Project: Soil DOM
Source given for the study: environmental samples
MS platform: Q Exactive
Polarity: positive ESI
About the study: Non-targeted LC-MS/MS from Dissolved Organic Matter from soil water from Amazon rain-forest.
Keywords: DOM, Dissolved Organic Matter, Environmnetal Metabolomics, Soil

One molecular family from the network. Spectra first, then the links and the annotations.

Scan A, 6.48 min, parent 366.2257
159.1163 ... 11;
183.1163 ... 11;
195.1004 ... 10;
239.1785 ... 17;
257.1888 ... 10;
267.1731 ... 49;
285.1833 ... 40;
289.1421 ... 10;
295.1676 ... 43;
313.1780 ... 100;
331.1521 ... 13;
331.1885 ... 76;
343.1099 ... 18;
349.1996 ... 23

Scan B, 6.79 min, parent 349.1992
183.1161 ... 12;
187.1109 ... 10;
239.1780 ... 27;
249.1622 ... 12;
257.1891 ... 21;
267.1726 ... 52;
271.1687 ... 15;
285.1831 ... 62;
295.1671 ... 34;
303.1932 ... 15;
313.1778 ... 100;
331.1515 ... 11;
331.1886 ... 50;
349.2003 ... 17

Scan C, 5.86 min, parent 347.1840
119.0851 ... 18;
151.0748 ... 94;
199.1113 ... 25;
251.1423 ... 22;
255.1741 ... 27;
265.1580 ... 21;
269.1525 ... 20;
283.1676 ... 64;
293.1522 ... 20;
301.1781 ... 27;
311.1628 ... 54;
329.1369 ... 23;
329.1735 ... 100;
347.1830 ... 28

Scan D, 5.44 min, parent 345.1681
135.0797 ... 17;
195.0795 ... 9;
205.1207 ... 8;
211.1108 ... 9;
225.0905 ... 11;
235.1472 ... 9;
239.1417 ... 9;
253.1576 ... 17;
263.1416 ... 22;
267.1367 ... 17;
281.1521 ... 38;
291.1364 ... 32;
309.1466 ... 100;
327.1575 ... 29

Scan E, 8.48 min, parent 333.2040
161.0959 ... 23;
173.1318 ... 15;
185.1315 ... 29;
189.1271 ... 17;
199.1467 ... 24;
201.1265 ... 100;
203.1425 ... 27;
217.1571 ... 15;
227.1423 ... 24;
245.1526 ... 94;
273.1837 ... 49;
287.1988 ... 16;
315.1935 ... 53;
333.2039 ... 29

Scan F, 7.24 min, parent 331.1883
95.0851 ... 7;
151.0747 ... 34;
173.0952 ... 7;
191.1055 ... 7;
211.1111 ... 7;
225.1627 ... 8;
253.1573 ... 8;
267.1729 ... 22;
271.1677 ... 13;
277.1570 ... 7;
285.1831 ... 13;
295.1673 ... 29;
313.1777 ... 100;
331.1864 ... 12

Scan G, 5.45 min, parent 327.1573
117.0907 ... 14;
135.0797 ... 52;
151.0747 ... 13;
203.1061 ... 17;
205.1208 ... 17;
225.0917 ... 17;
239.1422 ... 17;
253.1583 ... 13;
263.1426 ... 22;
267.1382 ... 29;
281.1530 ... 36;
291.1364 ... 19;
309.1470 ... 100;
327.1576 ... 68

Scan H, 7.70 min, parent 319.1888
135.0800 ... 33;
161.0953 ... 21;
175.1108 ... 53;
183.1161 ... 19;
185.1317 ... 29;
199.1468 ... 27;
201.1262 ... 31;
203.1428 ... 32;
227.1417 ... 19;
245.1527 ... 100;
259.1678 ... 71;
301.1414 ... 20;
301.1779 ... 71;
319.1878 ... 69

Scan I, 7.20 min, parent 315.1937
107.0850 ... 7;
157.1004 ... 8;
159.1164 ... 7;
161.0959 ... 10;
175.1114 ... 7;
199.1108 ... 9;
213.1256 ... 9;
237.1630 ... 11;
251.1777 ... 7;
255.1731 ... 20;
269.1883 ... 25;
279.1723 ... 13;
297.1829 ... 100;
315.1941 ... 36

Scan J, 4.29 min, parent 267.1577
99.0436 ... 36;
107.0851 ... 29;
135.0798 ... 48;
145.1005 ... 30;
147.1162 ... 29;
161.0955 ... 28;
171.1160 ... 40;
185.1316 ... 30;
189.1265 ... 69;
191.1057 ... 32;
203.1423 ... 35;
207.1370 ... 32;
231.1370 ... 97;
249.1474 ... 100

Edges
C = J +C5H4O (80.0263)
E = J +C5H6 (66.0464)
B = C +H2 (2.0152)
C = F +O (15.9957)
C = D +H2 (2.0159)
E = H +CH2 (14.0153)
A = B +H3N (17.0265)
F = I +O (15.9946)
F = G +H4 (4.0310)

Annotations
J: [M+H]+ of C15H22O4. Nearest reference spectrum 5,8-Dihydroxy-3,5,8-trimethyl-4a,5,6,7,7a,8,9,9a-octahydroazuleno[6,5-b]furan-2(4H)-one, CC1=C2CC3C(CCC3(C)O)C(C)(O)CC2OC1=O; the fit is partial, so an isomer is as likely. Could also be Verrucarol (CC1=CC2OC3CC(O)C(C)(C2(CO)CC1)C31CO1). Belongs to Lipids and lipid-like molecules / Prenol lipids.
C: Composition C20H27O5+; not identified further.
E: Composition C20H29O4+; not identified further. (p = 0.99)
B: Composition C20H29O5+; not identified further.
F: Level 3: related to the [M+H-H2O]+ ion of 5,9-dimethyltetracyclo[11.2.1.0,.0,]hexadecane-5,14-dicarboxylic acid, CC1(C(=O)O)CCCC2(C)C3CCC4CC3(CCC12)CC4C(=O)O, with +O -H2 (+13.9793 Da). That gives C20H27O4+. The link is tentative.
D: Composition C20H25O5+; not identified further.
H: Composition C19H27O4+; not identified further. (p = 0.99)
A: C20H32NO5+; most likely C20H28O5 as [M+NH4]+. No structure assigned.
I: Composition C20H27O3+; not identified further.
G: Composition C20H23O4+; not identified further. May be an in-source fragment of D.
